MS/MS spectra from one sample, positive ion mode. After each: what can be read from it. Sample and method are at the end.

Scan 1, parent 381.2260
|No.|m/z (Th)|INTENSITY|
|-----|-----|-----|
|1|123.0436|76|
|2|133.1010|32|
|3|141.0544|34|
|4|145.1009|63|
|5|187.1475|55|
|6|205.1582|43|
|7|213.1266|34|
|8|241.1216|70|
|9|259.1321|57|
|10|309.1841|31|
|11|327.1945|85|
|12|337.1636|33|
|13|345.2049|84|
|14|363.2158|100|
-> Likely formula C21H32O6 ([M+H]+, ion C21H33O6+). RT 194 s.
Peak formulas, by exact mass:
  m/z 123.0436 C7H7O2+
  m/z 133.1010 C10H13+
  m/z 141.0544 C7H9O3+
  m/z 145.1009 C11H13+
  m/z 187.1475 C14H19+ loss of C7H14O6
  m/z 205.1582 C14H21O+ loss of C7H12O5
  m/z 309.1841 C21H25O2+ loss of H8O4
  m/z 327.1945 C21H27O3+ loss of 3 H2O
  m/z 337.1636 C18H25O6+ loss of C3H8
  m/z 345.2049 C21H29O4+ loss of 2 H2O
  m/z 363.2158 C21H31O5+ loss of H2O

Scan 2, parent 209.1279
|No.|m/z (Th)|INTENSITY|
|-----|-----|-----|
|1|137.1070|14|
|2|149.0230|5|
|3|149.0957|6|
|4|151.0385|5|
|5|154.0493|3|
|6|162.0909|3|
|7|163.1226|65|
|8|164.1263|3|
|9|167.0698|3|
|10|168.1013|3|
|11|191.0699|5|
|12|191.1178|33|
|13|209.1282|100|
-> The ion is C11H17N2O2+. RT 194 s.
Peak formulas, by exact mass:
  m/z 137.1070 C8H13N2+ loss of C3H4O2
  m/z 149.0957 C10H13O+ loss of CH4N2O
  m/z 162.0909 C10H12NO+ loss of CH5NO
  m/z 163.1226 C10H15N2+ loss of CH2O2
  m/z 168.1013 C9H14NO2+ loss of C2H3N
  m/z 191.1178 C11H15N2O+ loss of H2O
  m/z 209.1282 precursor

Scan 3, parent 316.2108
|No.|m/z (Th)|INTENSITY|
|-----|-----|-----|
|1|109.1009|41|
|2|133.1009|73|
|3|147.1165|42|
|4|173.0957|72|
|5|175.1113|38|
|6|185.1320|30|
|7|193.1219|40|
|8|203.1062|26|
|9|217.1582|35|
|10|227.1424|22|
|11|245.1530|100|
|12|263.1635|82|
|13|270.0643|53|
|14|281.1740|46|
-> Likely formula C16H26O5 ([M+NH4]+, ion C16H30NO5+). RT 195 s.
Peak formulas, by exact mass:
  m/z 109.1009 C8H13+
  m/z 133.1009 C10H13+ loss of C6H17NO5
  m/z 147.1165 C11H15+ loss of C5H15NO5
  m/z 173.0957 C12H13O+ loss of C4H17NO4
  m/z 185.1320 C14H17+ loss of C2H13NO5
  m/z 203.1062 C13H15O2+ loss of C3H15NO3
  m/z 217.1582 C15H21O+ loss of CH9NO4
  m/z 227.1424 C16H19O+ loss of H11NO4
  m/z 245.1530 C16H21O2+ loss of H9NO3
  m/z 263.1635 C16H23O3+ loss of 2 H2O + NH3
  m/z 281.1740 C16H25O4+ loss of H2O + NH3

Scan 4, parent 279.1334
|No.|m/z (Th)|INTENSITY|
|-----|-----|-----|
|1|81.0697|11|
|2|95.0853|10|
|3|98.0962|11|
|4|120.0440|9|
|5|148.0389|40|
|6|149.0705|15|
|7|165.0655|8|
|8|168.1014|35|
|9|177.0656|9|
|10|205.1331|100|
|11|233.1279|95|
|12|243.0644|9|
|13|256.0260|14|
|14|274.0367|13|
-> Best ion formula, uncertain: C14H19N2O4+. RT 195 s.
Peak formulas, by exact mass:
  m/z 81.0697 C6H9+ loss of C8H10N2O4
  m/z 95.0853 C7H11+ loss of C7H8N2O4
  m/z 98.0962 C6H12N+ loss of C8H7NO4
  m/z 120.0440 C7H6NO+ loss of C7H13NO3
  m/z 148.0389 C8H6NO2+ loss of C6H13NO2
  m/z 149.0705 C8H9N2O+ loss of C6H10O3
  m/z 165.0655 C8H9N2O2+ loss of C6H10O2
  m/z 168.1014 C9H14NO2+ loss of C5H5NO2
  m/z 177.0656 C9H9N2O2+ loss of C5H10O2
  m/z 205.1331 C12H17N2O+ loss of C2H2O3
  m/z 233.1279 C13H17N2O2+ loss of CH2O2

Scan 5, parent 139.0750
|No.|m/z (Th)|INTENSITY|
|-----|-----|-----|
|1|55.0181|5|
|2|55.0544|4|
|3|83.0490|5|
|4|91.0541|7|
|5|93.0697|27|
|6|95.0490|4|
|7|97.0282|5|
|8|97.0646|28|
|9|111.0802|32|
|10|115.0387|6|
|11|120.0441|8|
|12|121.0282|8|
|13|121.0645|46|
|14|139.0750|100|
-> The ion is C8H11O2+. RT 195 s.
Peak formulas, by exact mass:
  m/z 55.0181 C3H3O+ loss of C5H8O
  m/z 55.0544 C4H7+ loss of C4H4O2
  m/z 83.0490 C5H7O+ loss of C3H4O
  m/z 91.0541 C7H7+ loss of CH4O2
  m/z 93.0697 C7H9+ loss of CH2O2
  m/z 95.0490 C6H7O+ loss of C2H4O
  m/z 97.0282 C5H5O2+ loss of C3H6
  m/z 97.0646 C6H9O+ loss of C2H2O
  m/z 111.0802 C7H11O+ loss of CO
  m/z 121.0645 C8H9O+ loss of H2O
  m/z 139.0750 precursor

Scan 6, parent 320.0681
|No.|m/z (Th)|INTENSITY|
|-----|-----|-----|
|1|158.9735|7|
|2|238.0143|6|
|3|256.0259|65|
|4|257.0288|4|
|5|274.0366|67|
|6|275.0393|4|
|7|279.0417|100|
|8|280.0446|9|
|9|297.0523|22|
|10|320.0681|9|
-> Unknown. RT 195 s.

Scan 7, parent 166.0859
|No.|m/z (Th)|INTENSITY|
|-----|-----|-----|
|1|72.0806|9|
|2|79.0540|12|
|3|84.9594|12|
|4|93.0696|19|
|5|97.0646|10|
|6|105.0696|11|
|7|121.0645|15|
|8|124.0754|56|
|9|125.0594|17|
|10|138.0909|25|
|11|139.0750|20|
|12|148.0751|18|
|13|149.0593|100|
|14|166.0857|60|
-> The ion is C9H12NO2+. RT 196 s.
Peak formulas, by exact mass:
  m/z 79.0540 C6H7+ loss of C3H5NO2
  m/z 93.0696 C7H9+ loss of C2H3NO2
  m/z 97.0646 C6H9O+ loss of C3H3NO
  m/z 105.0696 C8H9+ loss of CH3NO2
  m/z 121.0645 C8H9O+ loss of CH3NO
  m/z 124.0754 C7H10NO+ loss of C2H2O
  m/z 125.0594 C7H9O2+ loss of C2H3N
  m/z 138.0909 C8H12NO+ loss of CO
  m/z 139.0750 C8H11O2+ loss of HCN
  m/z 148.0751 C9H10NO+ loss of H2O
  m/z 149.0593 C9H9O2+ loss of NH3
  m/z 166.0857 precursor

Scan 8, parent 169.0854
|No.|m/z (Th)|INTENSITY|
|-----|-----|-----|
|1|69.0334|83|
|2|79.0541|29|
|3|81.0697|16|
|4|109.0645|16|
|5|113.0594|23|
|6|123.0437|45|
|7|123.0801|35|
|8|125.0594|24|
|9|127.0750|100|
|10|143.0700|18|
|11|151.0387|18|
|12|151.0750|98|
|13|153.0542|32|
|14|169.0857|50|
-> Likely formula C9H12O3 ([M+H]+, ion C9H13O3+). RT 197 s.
Peak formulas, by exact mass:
  m/z 69.0334 C4H5O+ loss of C5H8O2
  m/z 79.0541 C6H7+ loss of C3H6O3
  m/z 81.0697 C6H9+ loss of C3H4O3
  m/z 109.0645 C7H9O+ loss of C2H4O2
  m/z 113.0594 C6H9O2+ loss of C3H4O
  m/z 123.0437 C7H7O2+ loss of C2H6O
  m/z 123.0801 C8H11O+ loss of CH2O2
  m/z 125.0594 C7H9O2+ loss of C2H4O
  m/z 127.0750 C7H11O2+ loss of C2H2O
  m/z 143.0700 C7H11O3+ loss of C2H2
  m/z 151.0750 C9H11O2+ loss of H2O
  m/z 153.0542 C8H9O3+ loss of CH4
  m/z 169.0857 precursor

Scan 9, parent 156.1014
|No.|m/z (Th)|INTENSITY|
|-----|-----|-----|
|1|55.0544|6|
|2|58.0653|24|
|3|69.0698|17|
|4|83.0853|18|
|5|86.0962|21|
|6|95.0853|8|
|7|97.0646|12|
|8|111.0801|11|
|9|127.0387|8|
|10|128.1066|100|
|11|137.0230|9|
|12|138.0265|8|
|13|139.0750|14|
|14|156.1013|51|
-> [M+H]+ of C8H13NO2. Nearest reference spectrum Bemegride, C(C)C1(C)CC(=O)NC(=O)C1; the fit is partial, so an isomer is as likely. RT 200 s.
Peak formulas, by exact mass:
  m/z 55.0544 C4H7+ loss of C4H7NO2
  m/z 69.0698 C5H9+ loss of C3H5NO2
  m/z 83.0853 C6H11+ loss of C2H3NO2
  m/z 86.0962 C5H12N+ loss of C3H2O2
  m/z 97.0646 C6H9O+ loss of C2H5NO
  m/z 111.0801 C7H11O+ loss of CH3NO
  m/z 128.1066 C7H14NO+ loss of CO
  m/z 139.0750 C8H11O2+ loss of NH3
  m/z 156.1013 precursor

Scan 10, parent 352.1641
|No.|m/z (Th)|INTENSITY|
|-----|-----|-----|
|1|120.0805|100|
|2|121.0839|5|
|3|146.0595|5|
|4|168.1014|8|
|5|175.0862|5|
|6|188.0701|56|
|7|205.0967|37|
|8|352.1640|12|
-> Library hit: H-phe-trp-oh; C20H21N3O3; [M+H]+; OC(=O)C(Cc1c[nH]c2ccccc12)NC(=O)C(N)Cc1ccccc1. RT 200 s.
Peak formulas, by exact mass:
  m/z 120.0805 C8H10N+ phenylalanine immonium
  m/z 146.0595 C9H8NO+
  m/z 175.0862 C10H11N2O+ loss of C10H11NO2
  m/z 188.0701 C11H10NO2+ (piece *C(Cc1c[nH]c2ccccc12)C(=O)O)
  m/z 205.0967 C11H13N2O2+ (piece *NC(Cc1c[nH]c2ccccc12)C(=O)O)
  m/z 352.1640 precursor

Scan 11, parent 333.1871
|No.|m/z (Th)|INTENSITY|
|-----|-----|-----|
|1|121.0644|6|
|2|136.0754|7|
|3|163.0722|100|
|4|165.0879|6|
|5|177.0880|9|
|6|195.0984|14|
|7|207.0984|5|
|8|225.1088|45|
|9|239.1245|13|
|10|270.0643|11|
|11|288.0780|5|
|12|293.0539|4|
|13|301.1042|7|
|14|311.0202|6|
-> Likely formula C12H24N6O5 ([M+H]+, ion C12H25N6O5+). RT 200 s.
Structure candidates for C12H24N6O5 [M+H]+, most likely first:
  47% COCN(COC)c1nc(NCO)nc(N(COC)COC)n1
  30% COCNc1nc(N(CO)COC)nc(N(COC)COC)n1
  23% other
Peak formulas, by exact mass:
  m/z 121.0644 C8H9O+
  m/z 136.0754 C8H10NO+ loss of C4H15N5O4
  m/z 163.0722 C6H7N6+ loss of C6H18O5
  m/z 165.0879 C6H9N6+ loss of C6H16O5
  m/z 177.0880 C7H9N6+ loss of C5H16O5
  m/z 239.1245 C9H15N6O2+ loss of C3H10O3

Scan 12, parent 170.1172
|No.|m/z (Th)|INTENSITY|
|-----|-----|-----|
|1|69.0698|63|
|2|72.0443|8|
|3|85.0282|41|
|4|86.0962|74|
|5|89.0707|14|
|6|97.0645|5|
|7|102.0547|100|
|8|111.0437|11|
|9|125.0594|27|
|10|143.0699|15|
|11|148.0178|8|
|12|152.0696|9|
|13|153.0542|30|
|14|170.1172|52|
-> The ion is C9H16NO2+. RT 200 s.
Peak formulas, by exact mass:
  m/z 69.0698 C5H9+ loss of C4H7NO2
  m/z 72.0443 C3H6NO+ loss of C6H10O
  m/z 85.0282 C4H5O2+ loss of C5H11N
  m/z 86.0962 C5H12N+ loss of C4H4O2
  m/z 97.0645 C6H9O+ loss of C3H7NO
  m/z 102.0547 C4H8NO2+ loss of C5H8
  m/z 111.0437 C6H7O2+ loss of C3H9N
  m/z 125.0594 C7H9O2+ loss of C2H7N
  m/z 170.1172 precursor

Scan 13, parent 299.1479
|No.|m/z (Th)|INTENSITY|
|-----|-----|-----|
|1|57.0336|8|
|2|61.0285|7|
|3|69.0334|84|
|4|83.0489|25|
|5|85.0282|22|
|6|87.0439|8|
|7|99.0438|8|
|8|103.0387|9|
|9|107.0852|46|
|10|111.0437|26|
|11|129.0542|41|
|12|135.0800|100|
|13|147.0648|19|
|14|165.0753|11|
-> Likely formula C15H22O6 ([M+H]+, ion C15H23O6+). RT 201 s.
Structure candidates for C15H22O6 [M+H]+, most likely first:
  14% Cc1ccc(C2OCC(O)C(C(O)C(O)CO)O2)cc1C
  11% Cc1ccc(C2OC(CO)C(O)C(C(O)CO)O2)cc1C
  5% Cc1ccc(C2OCC(O)C(C(O)C(O)CO)O2)c(C)c1
  70% other
Peak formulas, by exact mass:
  m/z 57.0336 C3H5O+
  m/z 61.0285 C2H5O2+
  m/z 69.0334 C4H5O+
  m/z 83.0489 C5H7O+
  m/z 85.0282 C4H5O2+
  m/z 87.0439 C4H7O2+
  m/z 99.0438 C5H7O2+
  m/z 103.0387 C4H7O3+ loss of C11H16O3
  m/z 107.0852 C8H11+ loss of C7H12O6
  m/z 111.0437 C6H7O2+ loss of C9H16O4
  m/z 129.0542 C6H9O3+ loss of C9H14O3
  m/z 135.0800 C9H11O+ loss of C6H12O5
  m/z 147.0648 C6H11O4+ loss of C9H12O2
  m/z 165.0753 C6H13O5+ loss of C9H10O

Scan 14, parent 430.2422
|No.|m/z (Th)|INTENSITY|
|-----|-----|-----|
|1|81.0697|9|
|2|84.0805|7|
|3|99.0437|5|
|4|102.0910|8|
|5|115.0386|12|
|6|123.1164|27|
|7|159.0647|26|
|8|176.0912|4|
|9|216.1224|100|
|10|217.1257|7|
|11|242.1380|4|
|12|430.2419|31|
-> The ion is C21H36NO8+. RT 201 s.
Peak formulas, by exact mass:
  m/z 81.0697 C6H9+
  m/z 84.0805 C5H10N+
  m/z 99.0437 C5H7O2+
  m/z 102.0910 C5H12NO+
  m/z 115.0386 C5H7O3+
  m/z 123.1164 C9H15+
  m/z 159.0647 C7H11O4+
  m/z 176.0912 C7H14NO4+
  m/z 216.1224 C10H18NO4+
  m/z 242.1380 C12H20NO4+ loss of C9H16O4
  m/z 430.2419 precursor

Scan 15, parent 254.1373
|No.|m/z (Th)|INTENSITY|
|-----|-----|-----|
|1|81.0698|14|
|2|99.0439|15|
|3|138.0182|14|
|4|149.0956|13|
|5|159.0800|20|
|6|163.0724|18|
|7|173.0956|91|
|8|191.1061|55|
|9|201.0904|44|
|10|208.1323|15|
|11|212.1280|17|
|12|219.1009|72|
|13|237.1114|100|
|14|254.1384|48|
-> The ion is C13H20NO4+. RT 203 s.
Peak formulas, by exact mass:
  m/z 81.0698 C6H9+ loss of C7H11NO4
  m/z 99.0439 C5H7O2+ loss of C8H13NO2
  m/z 149.0956 C10H13O+ loss of C3H7NO3
  m/z 159.0800 C11H11O+ loss of C2H9NO3
  m/z 173.0956 C12H13O+ loss of CH7NO3
  m/z 191.1061 C12H15O2+ loss of CH5NO2
  m/z 201.0904 C13H13O2+ loss of 2 H2O + NH3
  m/z 208.1323 C12H18NO2+ loss of CH2O2
  m/z 212.1280 C11H18NO3+ loss of C2H2O
  m/z 219.1009 C13H15O3+ loss of H2O + NH3
  m/z 237.1114 C13H17O4+ loss of NH3
  m/z 254.1384 precursor

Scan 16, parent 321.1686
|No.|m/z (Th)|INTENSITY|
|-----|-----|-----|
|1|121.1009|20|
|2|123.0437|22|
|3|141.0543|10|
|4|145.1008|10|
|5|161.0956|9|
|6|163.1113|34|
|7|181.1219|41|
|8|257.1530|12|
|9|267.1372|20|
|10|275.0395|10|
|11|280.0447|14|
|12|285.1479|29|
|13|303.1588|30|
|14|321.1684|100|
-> The ion is C18H25O5+. RT 207 s.
Peak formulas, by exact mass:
  m/z 121.1009 C9H13+
  m/z 123.0437 C7H7O2+ loss of C11H18O3
  m/z 141.0543 C7H9O3+ loss of C11H16O2
  m/z 145.1008 C11H13+ loss of C7H12O5
  m/z 161.0956 C11H13O+ loss of C7H12O4
  m/z 163.1113 C11H15O+ loss of C7H10O4
  m/z 181.1219 C11H17O2+ loss of C7H8O3
  m/z 257.1530 C17H21O2+ loss of CH2O2 + H2O
  m/z 267.1372 C18H19O2+ loss of 3 H2O
  m/z 285.1479 C18H21O3+ loss of 2 H2O
  m/z 303.1588 C18H23O4+ loss of H2O
  m/z 321.1684 precursor

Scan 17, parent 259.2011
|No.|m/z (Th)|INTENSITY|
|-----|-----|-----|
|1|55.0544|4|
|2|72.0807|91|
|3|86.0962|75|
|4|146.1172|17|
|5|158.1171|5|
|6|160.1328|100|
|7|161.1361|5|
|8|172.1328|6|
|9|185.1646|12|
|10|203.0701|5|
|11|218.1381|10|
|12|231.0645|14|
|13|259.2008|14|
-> Likely formula C13H26N2O3 ([M+H]+, ion C13H27N2O3+). RT 207 s.
Structure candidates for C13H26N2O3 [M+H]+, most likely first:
  13% CCOC(=O)C(NC(=O)C(N)C(C)C)C(C)CC (in silico)
  87% other
Peak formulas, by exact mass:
  m/z 55.0544 C4H7+
  m/z 72.0807 C4H10N+ loss of C9H17NO3
  m/z 86.0962 C5H12N+ loss of C8H15NO3
  m/z 146.1172 C7H16NO2+ loss of C6H11NO
  m/z 158.1171 C8H16NO2+ loss of C5H11NO
  m/z 160.1328 C8H18NO2+ loss of C5H9NO
  m/z 172.1328 C9H18NO2+ loss of C4H9NO
  m/z 185.1646 C10H21N2O+ loss of C3H6O2
  m/z 259.2008 precursor

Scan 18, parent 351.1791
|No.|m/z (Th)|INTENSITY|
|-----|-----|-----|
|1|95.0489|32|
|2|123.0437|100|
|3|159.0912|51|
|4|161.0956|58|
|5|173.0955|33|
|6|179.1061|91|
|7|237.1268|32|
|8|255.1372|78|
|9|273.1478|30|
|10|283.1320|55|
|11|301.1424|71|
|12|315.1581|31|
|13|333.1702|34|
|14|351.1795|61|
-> Level 4: C19H26O6 | [M+H]+. RT 209 s.
Peak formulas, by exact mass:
  m/z 95.0489 C6H7O+
  m/z 123.0437 C7H7O2+
  m/z 161.0956 C11H13O+ loss of C8H14O5
  m/z 173.0955 C12H13O+ loss of C7H14O5
  m/z 179.1061 C11H15O2+ loss of C8H12O4
  m/z 237.1268 C17H17O+ loss of C2H10O5
  m/z 255.1372 C17H19O2+ loss of C2H8O4
  m/z 273.1478 C17H21O3+ loss of C2H6O3
  m/z 283.1320 C18H19O3+ loss of CH8O3
  m/z 301.1424 C18H21O4+ loss of CH6O2
  m/z 315.1581 C19H23O4+ loss of 2 H2O
  m/z 351.1795 precursor

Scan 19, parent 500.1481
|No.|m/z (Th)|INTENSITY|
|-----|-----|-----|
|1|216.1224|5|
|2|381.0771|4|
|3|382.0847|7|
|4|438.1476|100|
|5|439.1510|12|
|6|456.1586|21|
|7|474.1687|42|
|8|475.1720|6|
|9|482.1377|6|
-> Unassigned. RT 210 s.

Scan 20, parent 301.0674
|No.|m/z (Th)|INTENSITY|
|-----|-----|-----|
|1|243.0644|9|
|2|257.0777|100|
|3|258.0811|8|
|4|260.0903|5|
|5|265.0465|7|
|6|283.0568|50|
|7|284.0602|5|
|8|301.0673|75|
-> Likely formula C14H14O6 ([M+Na]+, ion C14H14NaO6+). RT 211 s.
Structure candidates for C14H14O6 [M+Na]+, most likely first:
  12% Alternarienonic acid, COc1cc(O)c(C(=O)O)c(C2=C(C)CC(O)C2=O)c1
  3% COc1cc(O)c2c(c1)C(C(=O)O)=C(C)CC(O)C2=O
  85% other
Peak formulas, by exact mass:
  m/z 243.0644 C14H11O4+ loss of H3NaO2
  m/z 257.0777 C13H14NaO4+ loss of CO2
  m/z 283.0568 C14H12NaO5+ loss of H2O
  m/z 301.0673 precursor

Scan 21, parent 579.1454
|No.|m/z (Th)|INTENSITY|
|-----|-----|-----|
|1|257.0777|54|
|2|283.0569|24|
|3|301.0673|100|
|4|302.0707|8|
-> The ion is C28H28NaO12+. RT 211 s.
Peak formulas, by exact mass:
  m/z 257.0777 C13H14NaO4+
  m/z 283.0569 C14H12NaO5+
  m/z 301.0673 C14H14NaO6+

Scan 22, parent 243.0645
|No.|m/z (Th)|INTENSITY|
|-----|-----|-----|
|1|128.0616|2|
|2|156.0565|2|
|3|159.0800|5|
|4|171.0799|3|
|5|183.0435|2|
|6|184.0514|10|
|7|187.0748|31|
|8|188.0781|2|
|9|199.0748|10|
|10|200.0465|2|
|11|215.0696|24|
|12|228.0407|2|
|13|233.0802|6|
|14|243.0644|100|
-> The ion is C14H11O4+. RT 211 s.
Peak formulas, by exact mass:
  m/z 159.0800 C11H11O+ loss of C3O3
  m/z 171.0799 C12H11O+ loss of C2O3
  m/z 183.0435 C12H7O2+ loss of C2H4O2
  m/z 184.0514 C12H8O2+•
  m/z 187.0748 C12H11O2+ loss of C2O2
  m/z 199.0748 C13H11O2+ loss of CO2
  m/z 215.0696 C13H11O3+ loss of CO
  m/z 243.0644 precursor

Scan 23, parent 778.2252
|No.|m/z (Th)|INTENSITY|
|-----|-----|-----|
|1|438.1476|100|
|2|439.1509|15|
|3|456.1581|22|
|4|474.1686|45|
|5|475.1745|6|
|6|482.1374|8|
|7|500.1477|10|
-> Unassigned. RT 212 s.

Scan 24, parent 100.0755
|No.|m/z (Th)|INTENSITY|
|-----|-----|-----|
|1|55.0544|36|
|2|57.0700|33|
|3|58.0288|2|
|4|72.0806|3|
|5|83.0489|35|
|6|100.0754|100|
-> The ion is C5H10NO+. RT 213 s.
Peak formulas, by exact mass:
  m/z 55.0544 C4H7+ loss of CH3NO
  m/z 57.0700 C4H9+ loss of HNCO
  m/z 58.0288 C2H4NO+ loss of C3H6
  m/z 72.0806 C4H10N+ loss of CO
  m/z 83.0489 C5H7O+ loss of NH3
  m/z 100.0754 precursor

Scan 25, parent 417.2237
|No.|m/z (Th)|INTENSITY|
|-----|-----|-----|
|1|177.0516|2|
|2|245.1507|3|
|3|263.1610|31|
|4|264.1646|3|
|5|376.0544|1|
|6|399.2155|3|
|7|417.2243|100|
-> Likely formula C22H34O6 ([M+Na]+, ion C22H34NaO6+). RT 213 s.
Peak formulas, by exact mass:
  m/z 177.0516 C8H10NaO3+
  m/z 245.1507 C14H22NaO2+ loss of C8H12O4
  m/z 263.1610 C14H24NaO3+ loss of C8H10O3
  m/z 417.2243 precursor

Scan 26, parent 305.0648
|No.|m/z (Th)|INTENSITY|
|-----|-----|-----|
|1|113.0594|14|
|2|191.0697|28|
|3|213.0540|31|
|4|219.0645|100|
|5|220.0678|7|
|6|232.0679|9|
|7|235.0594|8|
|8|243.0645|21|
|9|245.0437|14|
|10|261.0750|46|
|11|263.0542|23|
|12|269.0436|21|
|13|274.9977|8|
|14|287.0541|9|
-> The ion is C15H13O7+. RT 214 s.
Peak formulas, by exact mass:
  m/z 191.0697 C11H11O3+ loss of C4H2O4
  m/z 213.0540 C13H9O3+ loss of C2H4O4
  m/z 219.0645 C12H11O4+ loss of C3H2O3
  m/z 235.0594 C12H11O5+ loss of C3H2O2
  m/z 243.0645 C14H11O4+ loss of CH2O3
  m/z 245.0437 C13H9O5+ loss of C2H4O2
  m/z 261.0750 C14H13O5+ loss of CO2
  m/z 263.0542 C13H11O6+ loss of C2H2O
  m/z 269.0436 C15H9O5+ loss of 2 H2O
  m/z 287.0541 C15H11O6+ loss of H2O

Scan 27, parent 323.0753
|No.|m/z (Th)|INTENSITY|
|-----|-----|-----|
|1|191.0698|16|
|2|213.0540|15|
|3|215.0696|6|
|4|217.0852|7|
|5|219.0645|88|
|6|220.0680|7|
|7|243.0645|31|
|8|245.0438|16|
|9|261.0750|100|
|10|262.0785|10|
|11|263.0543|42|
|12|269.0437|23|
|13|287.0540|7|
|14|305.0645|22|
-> Likely formula C15H14O8 ([M+H]+, ion C15H15O8+). RT 214 s.
Structure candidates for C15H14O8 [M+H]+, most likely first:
  32% COc1cc(O)c(C(=O)O)c(C2=CC(=O)OC2(C)CC(=O)O)c1
  8% COc1cc(O)c2c(c1)C1(CC(=O)O)OC(=O)CC1(C)OC2=O
  6% COc1cc(O)c2c(c1)C(=CC(=O)O)C(C)(CC(=O)O)OC2=O
  54% other
Peak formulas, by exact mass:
  m/z 191.0698 C11H11O3+ loss of C4H4O5
  m/z 213.0540 C13H9O3+ loss of C2H6O5
  m/z 215.0696 C13H11O3+ loss of C2H4O5
  m/z 217.0852 C13H13O3+ loss of C2H2O5
  m/z 219.0645 C12H11O4+ loss of C3H4O4
  m/z 243.0645 C14H11O4+ loss of CH4O4
  m/z 245.0438 C13H9O5+ loss of C2H6O3
  m/z 261.0750 C14H13O5+ loss of CH2O3
  m/z 263.0543 C13H11O6+ loss of C2H4O2
  m/z 269.0437 C15H9O5+ loss of 3 H2O
  m/z 287.0540 C15H11O6+ loss of 2 H2O
  m/z 305.0645 C15H13O7+ loss of H2O

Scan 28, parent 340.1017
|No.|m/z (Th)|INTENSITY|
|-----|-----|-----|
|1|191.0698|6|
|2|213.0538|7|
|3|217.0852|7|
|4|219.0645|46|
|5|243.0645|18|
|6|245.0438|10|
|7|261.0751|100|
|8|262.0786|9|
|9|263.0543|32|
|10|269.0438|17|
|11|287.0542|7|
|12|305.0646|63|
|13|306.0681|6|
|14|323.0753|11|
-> Likely formula C15H14O8 ([M+NH4]+, ion C15H18NO8+). RT 214 s.
Structure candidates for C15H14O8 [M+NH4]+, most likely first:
  30% COc1cc(O)c(C(=O)O)c(C2=CC(=O)OC2(C)CC(=O)O)c1
  16% COc1cc(O)c2c(c1)C1(CC(=O)O)OC(=O)CC1(C)OC2=O
  14% COc1cc(O)c2c(c1)C(=CC(=O)O)C(C)(CC(=O)O)OC2=O
  6% COc1cc(O)c2c(c1)C1(CC(=O)OC1(C)CC(=O)O)OC2=O
  34% other
Peak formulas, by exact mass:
  m/z 191.0698 C11H11O3+ loss of C4H7NO5
  m/z 213.0538 C13H9O3+ loss of C2H9NO5
  m/z 217.0852 C13H13O3+ loss of C2H5NO5
  m/z 219.0645 C12H11O4+ loss of C3H7NO4
  m/z 243.0645 C14H11O4+ loss of CH7NO4
  m/z 245.0438 C13H9O5+ loss of C2H9NO3
  m/z 261.0751 C14H13O5+ loss of CH5NO3
  m/z 263.0543 C13H11O6+ loss of C2H7NO2
  m/z 269.0438 C15H9O5+ loss of H9NO3
  m/z 287.0542 C15H11O6+ loss of 2 H2O + NH3
  m/z 305.0646 C15H13O7+ loss of H2O + NH3
  m/z 323.0753 C15H15O8+ loss of NH3

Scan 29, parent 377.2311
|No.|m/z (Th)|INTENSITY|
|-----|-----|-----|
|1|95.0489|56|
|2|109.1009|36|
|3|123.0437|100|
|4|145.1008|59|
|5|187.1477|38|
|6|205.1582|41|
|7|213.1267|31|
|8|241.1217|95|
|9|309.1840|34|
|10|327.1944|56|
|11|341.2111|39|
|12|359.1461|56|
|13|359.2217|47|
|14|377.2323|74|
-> Precursor ion composition C22H33O5+; no structure assigned. RT 215 s.
Peak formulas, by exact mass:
  m/z 95.0489 C6H7O+
  m/z 109.1009 C8H13+
  m/z 123.0437 C7H7O2+
  m/z 145.1008 C11H13+
  m/z 187.1477 C14H19+ loss of C8H14O5
  m/z 205.1582 C14H21O+ loss of C8H12O4
  m/z 213.1267 C15H17O+ loss of C7H16O4
  m/z 309.1840 C21H25O2+ loss of CH8O3
  m/z 327.1944 C21H27O3+ loss of CH6O2
  m/z 341.2111 C22H29O3+ loss of 2 H2O
  m/z 359.2217 C22H31O4+ loss of H2O
  m/z 377.2323 precursor

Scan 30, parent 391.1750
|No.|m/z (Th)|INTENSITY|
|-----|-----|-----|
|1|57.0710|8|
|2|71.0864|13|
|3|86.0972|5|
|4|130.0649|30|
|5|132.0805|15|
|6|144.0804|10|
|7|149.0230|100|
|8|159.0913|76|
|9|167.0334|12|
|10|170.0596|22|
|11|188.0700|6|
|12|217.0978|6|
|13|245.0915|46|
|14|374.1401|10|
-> Level 2: H-trp-trp-oh | C22H22N4O3 | [M+H]+ | O=C(NC(Cc1c[nH]c2ccccc12)C(=O)O)C(N)Cc1c[nH]c2ccccc12. RT 215 s.
Peak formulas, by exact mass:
  m/z 86.0972 C5H12N+
  m/z 130.0649 C9H8N+ indolylmethyl (quinolinium)
  m/z 132.0805 C9H10N+ (piece *Cc1c[nH]c2ccccc12)
  m/z 144.0804 C10H10N+
  m/z 149.0230 C8H5O3+
  m/z 159.0913 C10H11N2+ tryptophan immonium
  m/z 170.0596 C11H8NO+
  m/z 188.0700 C11H10NO2+ (piece *C(Cc1c[nH]c2ccccc12)C(=O)O)
  m/z 245.0915 C13H13N2O3+ loss of C9H10N2

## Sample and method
Source: Alternaria
MS platform: Q Exactive
Sample: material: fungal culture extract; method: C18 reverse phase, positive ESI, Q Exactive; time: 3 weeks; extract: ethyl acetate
Title: Chemical and Genetic Fungal Diversity
